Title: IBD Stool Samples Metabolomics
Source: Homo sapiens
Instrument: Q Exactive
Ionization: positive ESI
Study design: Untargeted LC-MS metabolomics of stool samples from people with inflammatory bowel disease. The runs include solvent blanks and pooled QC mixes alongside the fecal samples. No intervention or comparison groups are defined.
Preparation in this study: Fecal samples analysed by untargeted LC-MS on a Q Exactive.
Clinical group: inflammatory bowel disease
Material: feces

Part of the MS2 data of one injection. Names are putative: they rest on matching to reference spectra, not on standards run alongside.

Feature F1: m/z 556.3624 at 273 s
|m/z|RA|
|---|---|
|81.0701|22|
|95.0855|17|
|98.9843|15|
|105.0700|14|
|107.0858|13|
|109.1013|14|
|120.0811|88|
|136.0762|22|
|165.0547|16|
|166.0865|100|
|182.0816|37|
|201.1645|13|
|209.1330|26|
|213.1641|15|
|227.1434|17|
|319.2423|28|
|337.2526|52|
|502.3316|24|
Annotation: C33H50NO6+; most likely C33H49NO6 as [M+H]+. No structure assigned. Class: Steroids and steroid derivatives.
Peak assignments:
- 502.3316: C33H44NO3+
- 337.2526: C24H33O+
- 319.2423: C24H31+
- 227.1434: C16H19O+
- 213.1641: C16H21+
- 209.1330: C16H17+
- 201.1645: C15H21+
- 182.0816: C9H12NO3+
- 166.0865: C9H12NO2+
- 165.0547: C9H9O3+
- 136.0762: C8H10NO+
- 120.0811: C8H10N+
- 109.1013: C8H13+
- 107.0858: C8H11+
- 105.0700: C8H9+
- 95.0855: C7H11+
- 81.0701: C6H9+
Chance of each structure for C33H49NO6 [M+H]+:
- Phe-CA, CC(CCC(=O)NC(Cc1ccccc1)C(=O)O)C1CCC2C3C(O)CC4CC(O)CCC4(C)C3CC(O)C12C 26%
- Tyr-HDCA, CC(CCC(=O)NC(Cc1ccc(O)cc1)C(=O)O)C1CCC2C3CC(O)C4CC(O)CCC4(C)C3CCC12C (in silico) 12%
- other 62%

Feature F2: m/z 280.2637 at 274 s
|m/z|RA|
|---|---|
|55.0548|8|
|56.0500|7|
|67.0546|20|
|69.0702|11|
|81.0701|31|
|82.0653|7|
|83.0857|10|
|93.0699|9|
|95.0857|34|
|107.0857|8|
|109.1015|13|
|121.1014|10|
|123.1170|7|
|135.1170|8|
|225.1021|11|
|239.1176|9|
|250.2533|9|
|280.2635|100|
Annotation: Ion formula C18H34NO+; adduct and structure open.
Peak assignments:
- 280.2635: C18H34NO+ (precursor)
- 250.2533: C17H32N+
- 135.1170: C10H15+
- 123.1170: C9H15+
- 121.1014: C9H13+
- 109.1015: C8H13+
- 107.0857: C8H11+
- 95.0857: C7H11+
- 93.0699: C7H9+
- 83.0857: C6H11+
- 82.0653: C5H8N+
- 81.0701: C6H9+
- 69.0702: C5H9+
- 67.0546: C5H7+
- 56.0500: C3H6N+
- 55.0548: C4H7+

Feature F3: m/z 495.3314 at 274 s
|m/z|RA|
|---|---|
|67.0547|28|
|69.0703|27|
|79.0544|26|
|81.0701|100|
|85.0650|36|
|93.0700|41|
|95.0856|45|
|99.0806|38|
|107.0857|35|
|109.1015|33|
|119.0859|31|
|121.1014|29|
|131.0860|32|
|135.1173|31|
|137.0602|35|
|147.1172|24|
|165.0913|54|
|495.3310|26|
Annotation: Ion formula C28H47O7+; adduct and structure open.
Peak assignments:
- 495.3310: C28H47O7+ (precursor)
- 165.0913: C10H13O2+
- 147.1172: C11H15+
- 137.0602: C8H9O2+
- 135.1173: C10H15+
- 131.0860: C10H11+
- 121.1014: C9H13+
- 119.0859: C9H11+
- 109.1015: C8H13+
- 107.0857: C8H11+
- 99.0806: C6H11O+
- 95.0856: C7H11+
- 93.0700: C7H9+
- 85.0650: C5H9O+
- 81.0701: C6H9+
- 79.0544: C6H7+
- 69.0703: C5H9+
- 67.0547: C5H7+

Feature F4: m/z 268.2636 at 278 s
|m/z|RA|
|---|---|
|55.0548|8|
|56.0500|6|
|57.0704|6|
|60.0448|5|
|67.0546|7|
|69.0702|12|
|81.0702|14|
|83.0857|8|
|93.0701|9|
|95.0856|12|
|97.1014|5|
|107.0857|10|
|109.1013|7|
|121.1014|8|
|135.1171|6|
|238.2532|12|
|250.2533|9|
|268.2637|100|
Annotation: Ion formula C17H34NO+; adduct and structure open.
Peak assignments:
- 268.2637: C17H34NO+ (precursor)
- 250.2533: C17H32N+
- 238.2532: C16H32N+
- 135.1171: C10H15+
- 121.1014: C9H13+
- 109.1013: C8H13+
- 107.0857: C8H11+
- 97.1014: C7H13+
- 95.0856: C7H11+
- 93.0701: C7H9+
- 83.0857: C6H11+
- 81.0702: C6H9+
- 69.0702: C5H9+
- 67.0546: C5H7+
- 60.0448: C2H6NO+
- 57.0704: C4H9+
- 56.0500: C3H6N+
- 55.0548: C4H7+

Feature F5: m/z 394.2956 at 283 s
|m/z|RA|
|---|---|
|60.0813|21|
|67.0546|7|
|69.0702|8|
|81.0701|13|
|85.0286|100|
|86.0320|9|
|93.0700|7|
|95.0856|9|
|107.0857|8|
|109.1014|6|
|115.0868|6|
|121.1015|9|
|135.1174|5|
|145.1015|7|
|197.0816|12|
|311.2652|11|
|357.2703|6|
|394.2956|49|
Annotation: Ion formula C23H40NO4+; adduct and structure open. Class: Fatty Acyls.
Peak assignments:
- 394.2956: C23H40NO4+ (precursor)
- 197.0816: C10H13O4+
- 145.1015: C11H13+
- 135.1174: C10H15+
- 121.1015: C9H13+
- 109.1014: C8H13+
- 107.0857: C8H11+
- 95.0856: C7H11+
- 93.0700: C7H9+
- 85.0286: C4H5O2+
- 81.0701: C6H9+
- 69.0702: C5H9+
- 67.0546: C5H7+
- 60.0813: C3H10N+

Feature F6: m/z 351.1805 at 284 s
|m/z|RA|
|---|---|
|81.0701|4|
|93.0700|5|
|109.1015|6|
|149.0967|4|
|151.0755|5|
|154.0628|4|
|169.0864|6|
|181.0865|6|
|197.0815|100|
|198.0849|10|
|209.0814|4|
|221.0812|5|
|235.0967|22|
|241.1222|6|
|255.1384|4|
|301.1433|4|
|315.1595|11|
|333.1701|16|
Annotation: C19H27O6+; most likely C19H26O6 as [M+H]+. No structure assigned.
Peak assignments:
- 333.1701: C19H25O5+
- 315.1595: C19H23O4+
- 241.1222: C16H17O2+
- 235.0967: C13H15O4+
- 221.0812: C12H13O4+
- 209.0814: C11H13O4+
- 197.0815: C10H13O4+
- 181.0865: C10H13O3+
- 169.0864: C9H13O3+
- 151.0755: C9H11O2+
- 149.0967: C10H13O+
- 109.1015: C8H13+
- 93.0700: C7H9+
- 81.0701: C6H9+

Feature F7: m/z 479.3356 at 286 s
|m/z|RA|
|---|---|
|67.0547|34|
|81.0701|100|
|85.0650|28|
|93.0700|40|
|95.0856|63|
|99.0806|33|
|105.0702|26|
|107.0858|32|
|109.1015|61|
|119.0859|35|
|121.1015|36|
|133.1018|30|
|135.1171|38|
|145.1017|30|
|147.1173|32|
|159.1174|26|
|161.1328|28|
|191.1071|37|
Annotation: C28H47O6+; most likely C28H46O6 as [M+H]+. No structure assigned.
Peak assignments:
- 191.1071: C12H15O2+
- 161.1328: C12H17+
- 159.1174: C12H15+
- 147.1173: C11H15+
- 145.1017: C11H13+
- 135.1171: C10H15+
- 133.1018: C10H13+
- 121.1015: C9H13+
- 119.0859: C9H11+
- 109.1015: C8H13+
- 107.0858: C8H11+
- 105.0702: C8H9+
- 99.0806: C6H11O+
- 95.0856: C7H11+
- 93.0700: C7H9+
- 85.0650: C5H9O+
- 81.0701: C6H9+
- 67.0547: C5H7+

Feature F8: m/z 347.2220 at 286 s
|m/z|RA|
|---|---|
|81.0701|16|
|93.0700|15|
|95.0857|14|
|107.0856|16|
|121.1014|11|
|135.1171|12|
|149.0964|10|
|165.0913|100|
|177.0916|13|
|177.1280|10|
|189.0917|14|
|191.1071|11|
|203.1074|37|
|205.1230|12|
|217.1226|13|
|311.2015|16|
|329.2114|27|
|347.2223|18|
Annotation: Ion formula C21H31O4+; adduct and structure open.
Peak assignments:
- 347.2223: C21H31O4+ (precursor)
- 329.2114: C21H29O3+
- 311.2015: C21H27O2+
- 217.1226: C14H17O2+
- 205.1230: C13H17O2+
- 203.1074: C13H15O2+
- 191.1071: C12H15O2+
- 189.0917: C12H13O2+
- 177.1280: C12H17O+
- 177.0916: C11H13O2+
- 165.0913: C10H13O2+
- 149.0964: C10H13O+
- 135.1171: C10H15+
- 121.1014: C9H13+
- 107.0856: C8H11+
- 95.0857: C7H11+
- 93.0700: C7H9+
- 81.0701: C6H9+

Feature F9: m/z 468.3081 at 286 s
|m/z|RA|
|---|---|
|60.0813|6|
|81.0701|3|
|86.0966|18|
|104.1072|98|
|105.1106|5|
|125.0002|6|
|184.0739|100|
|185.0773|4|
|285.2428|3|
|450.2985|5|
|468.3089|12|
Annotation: Lipid: LPC 14:0 (C22H46NO7P, [M+H]+).
Peak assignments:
- 468.3089: C22H47NO7P+ (precursor)
- 450.2985: C22H45NO6P+
- 184.0739: C5H15NO4P+
- 125.0002: C2H6O4P+
- 104.1072: C5H14NO+
- 86.0966: C5H12N+
- 60.0813: C3H10N+

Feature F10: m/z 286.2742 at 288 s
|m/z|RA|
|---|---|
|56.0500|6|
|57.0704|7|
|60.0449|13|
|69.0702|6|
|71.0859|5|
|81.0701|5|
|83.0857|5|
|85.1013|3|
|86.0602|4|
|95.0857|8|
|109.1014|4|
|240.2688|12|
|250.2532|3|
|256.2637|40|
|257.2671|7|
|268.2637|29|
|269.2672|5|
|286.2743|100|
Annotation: Ion formula C17H36NO2+; adduct and structure open. Class: Organooxygen compounds.
Peak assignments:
- 286.2743: C17H36NO2+ (precursor)
- 268.2637: C17H34NO+
- 256.2637: C16H34NO+
- 250.2532: C17H32N+
- 240.2688: C16H34N+
- 109.1014: C8H13+
- 95.0857: C7H11+
- 86.0602: C4H8NO+
- 85.1013: C6H13+
- 83.0857: C6H11+
- 81.0701: C6H9+
- 71.0859: C5H11+
- 69.0702: C5H9+
- 60.0449: C2H6NO+
- 57.0704: C4H9+
- 56.0500: C3H6N+

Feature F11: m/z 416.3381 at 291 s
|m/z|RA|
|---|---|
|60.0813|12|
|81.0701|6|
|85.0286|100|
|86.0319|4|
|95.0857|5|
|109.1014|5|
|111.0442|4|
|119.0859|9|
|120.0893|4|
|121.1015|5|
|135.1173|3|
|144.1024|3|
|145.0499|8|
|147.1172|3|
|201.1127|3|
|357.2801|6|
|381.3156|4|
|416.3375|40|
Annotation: acylcarnitine; CAR 16:0;O; C23H45NO5; [M+H]+. The places of the oxygens and of any double bond are not determined.
Peak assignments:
- 416.3375: C23H46NO5+ (precursor)
- 145.0499: C6H9O4+
- 121.1015: C9H13+
- 119.0859: C9H11+
- 109.1014: C8H13+
- 95.0857: C7H11+
- 85.0286: C4H5O2+
- 81.0701: C6H9+
- 60.0813: C3H10N+

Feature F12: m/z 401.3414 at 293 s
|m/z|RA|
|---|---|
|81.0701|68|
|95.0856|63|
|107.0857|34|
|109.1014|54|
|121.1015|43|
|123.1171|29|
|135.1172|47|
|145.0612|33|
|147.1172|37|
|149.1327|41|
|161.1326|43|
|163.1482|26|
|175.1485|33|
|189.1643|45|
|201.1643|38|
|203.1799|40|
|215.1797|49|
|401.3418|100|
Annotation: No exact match. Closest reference: 24(S)-hydroxycholesterol, CC(C)C(O)CCC(C)C1CCC2C3CC=C4CC(O)CCC4(C)C3CCC12C ([M+H-H2O]+ 385.3465), shifted by +15.9949 (+O). That gives C27H45O2+. Most simply an extra oxygen (hydroxylated or oxidized form), position undetermined. The formula is firmer than the structure.
Peak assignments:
- 401.3418: C27H45O2+ (precursor)
- 215.1797: C16H23+
- 203.1799: C15H23+
- 201.1643: C15H21+
- 189.1643: C14H21+
- 175.1485: C13H19+
- 163.1482: C12H19+
- 161.1326: C12H17+
- 149.1327: C11H17+
- 147.1172: C11H15+
- 135.1172: C10H15+
- 123.1171: C9H15+
- 121.1015: C9H13+
- 109.1014: C8H13+
- 107.0857: C8H11+
- 95.0856: C7H11+
- 81.0701: C6H9+

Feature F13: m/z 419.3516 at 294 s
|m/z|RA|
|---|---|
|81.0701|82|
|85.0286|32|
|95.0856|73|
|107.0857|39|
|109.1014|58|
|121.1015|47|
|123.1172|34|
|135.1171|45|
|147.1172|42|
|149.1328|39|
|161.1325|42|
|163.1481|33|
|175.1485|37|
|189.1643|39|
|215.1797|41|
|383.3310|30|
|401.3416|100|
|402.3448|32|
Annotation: Ion formula C27H47O3+; adduct and structure open. Class: Steroids and steroid derivatives.
Peak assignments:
- 401.3416: C27H45O2+
- 383.3310: C27H43O+
- 215.1797: C16H23+
- 189.1643: C14H21+
- 175.1485: C13H19+
- 163.1481: C12H19+
- 161.1325: C12H17+
- 149.1328: C11H17+
- 147.1172: C11H15+
- 135.1171: C10H15+
- 123.1172: C9H15+
- 121.1015: C9H13+
- 109.1014: C8H13+
- 107.0857: C8H11+
- 95.0856: C7H11+
- 85.0286: C4H5O2+
- 81.0701: C6H9+

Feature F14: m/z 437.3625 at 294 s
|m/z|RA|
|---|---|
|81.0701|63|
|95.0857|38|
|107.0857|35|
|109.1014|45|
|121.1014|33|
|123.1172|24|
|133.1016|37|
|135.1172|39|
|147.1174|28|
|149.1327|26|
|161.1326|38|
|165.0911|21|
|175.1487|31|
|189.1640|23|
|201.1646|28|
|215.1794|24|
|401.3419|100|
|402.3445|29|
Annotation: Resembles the [M+H]+ spectrum of Methyl Deoxycholate (COC(=O)CCC(C)C1CCC2C3CCC4CC(O)CCC4(C)C3CC(O)C12C, m/z 407.3156); the precursor differs by +C2H6. Likely C27H48O4, observed as [M+H]+. The link is tentative.
Peak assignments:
- 401.3419: C27H45O2+
- 215.1794: C16H23+
- 201.1646: C15H21+
- 189.1640: C14H21+
- 175.1487: C13H19+
- 161.1326: C12H17+
- 149.1327: C11H17+
- 147.1174: C11H15+
- 135.1172: C10H15+
- 133.1016: C10H13+
- 123.1172: C9H15+
- 121.1014: C9H13+
- 109.1014: C8H13+
- 107.0857: C8H11+
- 95.0857: C7H11+
- 81.0701: C6H9+

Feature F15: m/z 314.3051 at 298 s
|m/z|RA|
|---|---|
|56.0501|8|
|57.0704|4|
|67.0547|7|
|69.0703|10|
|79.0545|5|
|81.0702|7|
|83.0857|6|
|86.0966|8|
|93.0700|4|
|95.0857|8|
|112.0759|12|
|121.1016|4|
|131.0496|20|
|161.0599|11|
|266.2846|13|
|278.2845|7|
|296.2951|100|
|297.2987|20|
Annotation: C19H40NO2+; most likely C19H39NO2 as [M+H]+. No structure assigned.
Peak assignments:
- 296.2951: C19H38NO+
- 278.2845: C19H36N+
- 266.2846: C18H36N+
- 121.1016: C9H13+
- 112.0759: C6H10NO+
- 95.0857: C7H11+
- 93.0700: C7H9+
- 86.0966: C5H12N+
- 83.0857: C6H11+
- 81.0702: C6H9+
- 79.0545: C6H7+
- 69.0703: C5H9+
- 67.0547: C5H7+
- 57.0704: C4H9+
- 56.0501: C3H6N+

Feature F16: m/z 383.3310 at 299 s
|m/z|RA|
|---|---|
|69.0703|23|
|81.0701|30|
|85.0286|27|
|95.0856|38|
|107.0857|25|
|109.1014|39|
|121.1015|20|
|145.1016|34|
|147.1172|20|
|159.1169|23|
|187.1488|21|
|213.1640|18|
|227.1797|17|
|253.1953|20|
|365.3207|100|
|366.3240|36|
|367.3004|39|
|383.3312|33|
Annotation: Ion formula C27H43O+; adduct and structure open. Class: Steroids and steroid derivatives.
Peak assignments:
- 383.3312: C27H43O+ (precursor)
- 367.3004: C26H39O+
- 365.3207: C27H41+
- 253.1953: C19H25+
- 227.1797: C17H23+
- 213.1640: C16H21+
- 187.1488: C14H19+
- 159.1169: C12H15+
- 147.1172: C11H15+
- 145.1016: C11H13+
- 121.1015: C9H13+
- 109.1014: C8H13+
- 107.0857: C8H11+
- 95.0856: C7H11+
- 81.0701: C6H9+
- 69.0703: C5H9+

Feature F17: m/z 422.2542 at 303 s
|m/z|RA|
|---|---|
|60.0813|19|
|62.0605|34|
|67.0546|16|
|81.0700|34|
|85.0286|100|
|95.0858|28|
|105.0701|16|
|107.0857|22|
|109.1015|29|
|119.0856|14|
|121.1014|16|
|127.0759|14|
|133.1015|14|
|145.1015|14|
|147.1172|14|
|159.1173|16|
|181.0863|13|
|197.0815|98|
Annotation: Best ion formula, uncertain: C23H36NO6+.
Peak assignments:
- 197.0815: C10H13O4+
- 181.0863: C10H13O3+
- 159.1173: C12H15+
- 147.1172: C11H15+
- 145.1015: C11H13+
- 133.1015: C10H13+
- 127.0759: C7H11O2+
- 121.1014: C9H13+
- 119.0856: C9H11+
- 109.1015: C8H13+
- 107.0857: C8H11+
- 105.0701: C8H9+
- 95.0858: C7H11+
- 85.0286: C4H5O2+
- 81.0700: C6H9+
- 67.0546: C5H7+

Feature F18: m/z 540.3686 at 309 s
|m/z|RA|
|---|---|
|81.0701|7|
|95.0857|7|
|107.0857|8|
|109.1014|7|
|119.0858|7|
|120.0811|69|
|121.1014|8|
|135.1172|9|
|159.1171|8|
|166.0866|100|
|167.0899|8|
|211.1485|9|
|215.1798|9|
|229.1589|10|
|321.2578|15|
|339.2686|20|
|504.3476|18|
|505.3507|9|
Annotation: C33H49NO5, seen as [M+H]+. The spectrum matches Phe-DCA, CC(CCC(=O)NC(Cc1ccccc1)C(=O)O)C1CCC2C3CCC4CC(O)CCC4(C)C3CC(O)C12C (MSI level 2). Could also be Phe-HDCA (CC(CCC(=O)NC(Cc1ccccc1)C(=O)O)C1CCC2C3CC(O)C4CC(O)CCC4(C)C3CCC12C).
Peak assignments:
- 504.3476: C33H46NO3+
- 339.2686: C24H35O+
- 321.2578: C24H33+
- 229.1589: C16H21O+
- 215.1798: C16H23+
- 211.1485: C16H19+
- 166.0866: C9H12NO2+
- 159.1171: C12H15+
- 135.1172: C10H15+
- 121.1014: C9H13+
- 120.0811: C8H10N+
- 119.0858: C9H11+
- 109.1014: C8H13+
- 107.0857: C8H11+
- 95.0857: C7H11+
- 81.0701: C6H9+

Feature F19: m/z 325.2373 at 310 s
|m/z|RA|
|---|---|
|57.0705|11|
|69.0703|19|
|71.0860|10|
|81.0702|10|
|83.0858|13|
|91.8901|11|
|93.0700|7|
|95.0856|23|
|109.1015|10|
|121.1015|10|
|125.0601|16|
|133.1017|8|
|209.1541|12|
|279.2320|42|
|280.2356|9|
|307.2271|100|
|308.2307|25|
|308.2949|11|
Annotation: C19H33O4+; most likely C19H32O4 as [M+H]+. No structure assigned.
Peak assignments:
- 307.2271: C19H31O3+
- 279.2320: C18H31O2+
- 209.1541: C13H21O2+
- 133.1017: C10H13+
- 125.0601: C7H9O2+
- 121.1015: C9H13+
- 109.1015: C8H13+
- 95.0856: C7H11+
- 93.0700: C7H9+
- 83.0858: C6H11+
- 81.0702: C6H9+
- 71.0860: C5H11+
- 69.0703: C5H9+
- 57.0705: C4H9+

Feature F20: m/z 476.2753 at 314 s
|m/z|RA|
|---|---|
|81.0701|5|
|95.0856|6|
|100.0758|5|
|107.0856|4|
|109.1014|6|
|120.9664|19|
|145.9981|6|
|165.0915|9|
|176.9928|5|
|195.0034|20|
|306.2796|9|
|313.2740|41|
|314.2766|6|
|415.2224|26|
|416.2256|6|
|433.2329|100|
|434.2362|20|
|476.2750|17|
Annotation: [M+Na]+ of C21H44NO7P. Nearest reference: LPE 16:0; the fit is partial. (lysophosphatidylethanolamine).
Peak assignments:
- 476.2750: C21H44NNaO7P+ (precursor)
- 433.2329: C19H39NaO7P+
- 415.2224: C19H37NaO6P+
- 313.2740: C19H37O3+
- 195.0034: C3H9NaO6P+
- 176.9928: C3H7NaO5P+
- 145.9981: C2H6NNaO3P+
- 109.1014: C8H13+
- 95.0856: C7H11+
- 81.0701: C6H9+

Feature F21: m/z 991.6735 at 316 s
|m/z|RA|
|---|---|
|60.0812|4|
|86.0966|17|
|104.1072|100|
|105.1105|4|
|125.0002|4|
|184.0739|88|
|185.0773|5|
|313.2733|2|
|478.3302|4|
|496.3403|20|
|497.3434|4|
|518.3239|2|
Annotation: Ion formula C48H101N2O14P2+; adduct and structure open. Class: Glycerophospholipids.
Peak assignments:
- 496.3403: C24H51NO7P+
- 478.3302: C24H49NO6P+
- 184.0739: C5H15NO4P+
- 104.1072: C5H14NO+
- 86.0966: C5H12N+
- 60.0812: C3H10N+

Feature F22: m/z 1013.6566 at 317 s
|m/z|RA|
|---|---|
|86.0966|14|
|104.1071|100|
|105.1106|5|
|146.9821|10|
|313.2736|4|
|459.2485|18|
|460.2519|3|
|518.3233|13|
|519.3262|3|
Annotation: Ion formula C48H100N2NaO14P2+; adduct and structure open. Class: Glycerophospholipids.
Peak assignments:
- 146.9821: C2H5NaO4P+
- 104.1071: C5H14NO+
- 86.0966: C5H12N+

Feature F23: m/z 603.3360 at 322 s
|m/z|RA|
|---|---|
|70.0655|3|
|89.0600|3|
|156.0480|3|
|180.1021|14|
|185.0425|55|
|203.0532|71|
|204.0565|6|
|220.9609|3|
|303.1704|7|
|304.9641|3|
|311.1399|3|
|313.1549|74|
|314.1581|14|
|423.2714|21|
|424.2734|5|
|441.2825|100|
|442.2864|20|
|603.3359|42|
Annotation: C28H52NaO12+; most likely C28H52O12 as [M+Na]+. No structure assigned.
Peak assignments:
- 603.3359: C28H52NaO12+ (precursor)
- 441.2825: C22H42NaO7+
- 423.2714: C22H40NaO6+
- 203.0532: C6H12NaO6+
- 185.0425: C6H10NaO5+

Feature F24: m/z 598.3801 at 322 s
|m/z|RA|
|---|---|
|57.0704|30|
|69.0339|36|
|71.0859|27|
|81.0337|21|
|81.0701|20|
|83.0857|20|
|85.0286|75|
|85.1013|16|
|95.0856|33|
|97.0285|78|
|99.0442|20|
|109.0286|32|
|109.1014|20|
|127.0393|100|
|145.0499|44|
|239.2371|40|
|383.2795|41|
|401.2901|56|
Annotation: C28H56NO12+; most likely C28H52O12 as [M+NH4]+. No structure assigned.
Peak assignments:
- 401.2901: C22H41O6+
- 239.2371: C16H31O+
- 145.0499: C6H9O4+
- 127.0393: C6H7O3+
- 109.1014: C8H13+
- 109.0286: C6H5O2+
- 99.0442: C5H7O2+
- 97.0285: C5H5O2+
- 95.0856: C7H11+
- 85.1013: C6H13+
- 85.0286: C4H5O2+
- 83.0857: C6H11+
- 81.0701: C6H9+
- 81.0337: C5H5O+
- 71.0859: C5H11+
- 69.0339: C4H5O+
- 57.0704: C4H9+

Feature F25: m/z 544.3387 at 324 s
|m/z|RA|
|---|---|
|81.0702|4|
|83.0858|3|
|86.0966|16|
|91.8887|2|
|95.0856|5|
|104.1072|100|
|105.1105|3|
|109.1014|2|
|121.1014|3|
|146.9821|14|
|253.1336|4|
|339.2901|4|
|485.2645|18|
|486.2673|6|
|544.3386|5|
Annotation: Level 3: C26H52NO7P | [M+Na]+ | LPC 18:1 or isomer. The chain is known only by its carbons and double bonds. Class: lysophosphatidylcholine.
Peak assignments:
- 544.3386: C26H52NNaO7P+ (precursor)
- 485.2645: C23H43NaO7P+
- 339.2901: C21H39O3+
- 146.9821: C2H5NaO4P+
- 109.1014: C8H13+
- 104.1072: C5H14NO+
- 95.0856: C7H11+
- 86.0966: C5H12N+
- 83.0858: C6H11+
- 81.0702: C6H9+

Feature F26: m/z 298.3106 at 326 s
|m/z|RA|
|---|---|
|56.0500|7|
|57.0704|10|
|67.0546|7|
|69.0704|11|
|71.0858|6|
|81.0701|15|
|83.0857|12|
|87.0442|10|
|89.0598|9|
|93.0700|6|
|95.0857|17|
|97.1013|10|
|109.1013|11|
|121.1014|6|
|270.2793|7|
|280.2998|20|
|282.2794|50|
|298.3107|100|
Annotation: Ion formula C19H40NO+; adduct and structure open.
Peak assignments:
- 298.3107: C19H40NO+ (precursor)
- 282.2794: C18H36NO+
- 280.2998: C19H38N+
- 270.2793: C17H36NO+
- 121.1014: C9H13+
- 109.1013: C8H13+
- 97.1013: C7H13+
- 95.0857: C7H11+
- 93.0700: C7H9+
- 83.0857: C6H11+
- 81.0701: C6H9+
- 71.0858: C5H11+
- 69.0704: C5H9+
- 67.0546: C5H7+
- 57.0704: C4H9+
- 56.0500: C3H6N+
Chance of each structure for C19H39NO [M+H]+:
- 1-aminononadec-3-en-2-ol, CCCCCCCCCCCCCCCC=CC(O)CN 23%
- 2-aminononadec-3-en-1-ol, CCCCCCCCCCCCCCCC=CC(N)CO 4%
- other 73%

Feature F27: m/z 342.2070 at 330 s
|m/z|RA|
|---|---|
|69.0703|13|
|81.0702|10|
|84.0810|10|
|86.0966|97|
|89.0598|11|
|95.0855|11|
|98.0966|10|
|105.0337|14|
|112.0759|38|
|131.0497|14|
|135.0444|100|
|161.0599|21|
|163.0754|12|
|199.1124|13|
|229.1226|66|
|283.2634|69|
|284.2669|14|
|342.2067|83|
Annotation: Ion formula C21H28NO3+; adduct and structure open. Class: Benzodioxoles.
Peak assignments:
- 342.2067: C21H28NO3+ (precursor)
- 229.1226: C15H17O2+
- 199.1124: C14H15O+
- 163.0754: C10H11O2+
- 161.0599: C10H9O2+
- 135.0444: C8H7O2+
- 131.0497: C9H7O+
- 112.0759: C6H10NO+
- 105.0337: C7H5O+
- 98.0966: C6H12N+
- 95.0855: C7H11+
- 86.0966: C5H12N+
- 84.0810: C5H10N+
- 81.0702: C6H9+
- 69.0703: C5H9+

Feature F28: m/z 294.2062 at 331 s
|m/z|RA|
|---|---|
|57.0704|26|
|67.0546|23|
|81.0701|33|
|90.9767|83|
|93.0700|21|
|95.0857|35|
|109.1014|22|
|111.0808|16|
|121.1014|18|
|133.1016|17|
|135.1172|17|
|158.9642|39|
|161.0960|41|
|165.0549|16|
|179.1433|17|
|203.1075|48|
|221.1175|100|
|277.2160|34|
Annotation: C17H28NO3+; most likely C17H24O3 as [M+NH4]+. No structure assigned.
Peak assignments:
- 221.1175: C13H17O3+
- 179.1433: C12H19O+
- 165.0549: C9H9O3+
- 161.0960: C11H13O+
- 135.1172: C10H15+
- 133.1016: C10H13+
- 121.1014: C9H13+
- 111.0808: C7H11O+
- 109.1014: C8H13+
- 95.0857: C7H11+
- 93.0700: C7H9+
- 81.0701: C6H9+
- 67.0546: C5H7+
- 57.0704: C4H9+

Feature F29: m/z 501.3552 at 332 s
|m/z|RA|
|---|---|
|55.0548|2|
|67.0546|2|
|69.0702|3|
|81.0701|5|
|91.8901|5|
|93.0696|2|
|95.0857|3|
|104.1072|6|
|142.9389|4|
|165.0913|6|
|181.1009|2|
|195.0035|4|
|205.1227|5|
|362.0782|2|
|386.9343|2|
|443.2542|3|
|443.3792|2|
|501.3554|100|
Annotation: C29H50NaO5+; most likely C29H50O5 as [M+Na]+. No structure assigned. Class: Prenol lipids. This ion alone may not settle the call.
Peak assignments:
- 501.3554: C29H50NaO5+ (precursor)
- 205.1227: C13H17O2+
- 181.1009: C14H13+
- 165.0913: C10H13O2+
- 95.0857: C7H11+
- 93.0696: C7H9+
- 81.0701: C6H9+
- 69.0702: C5H9+
- 67.0546: C5H7+
- 55.0548: C4H7+
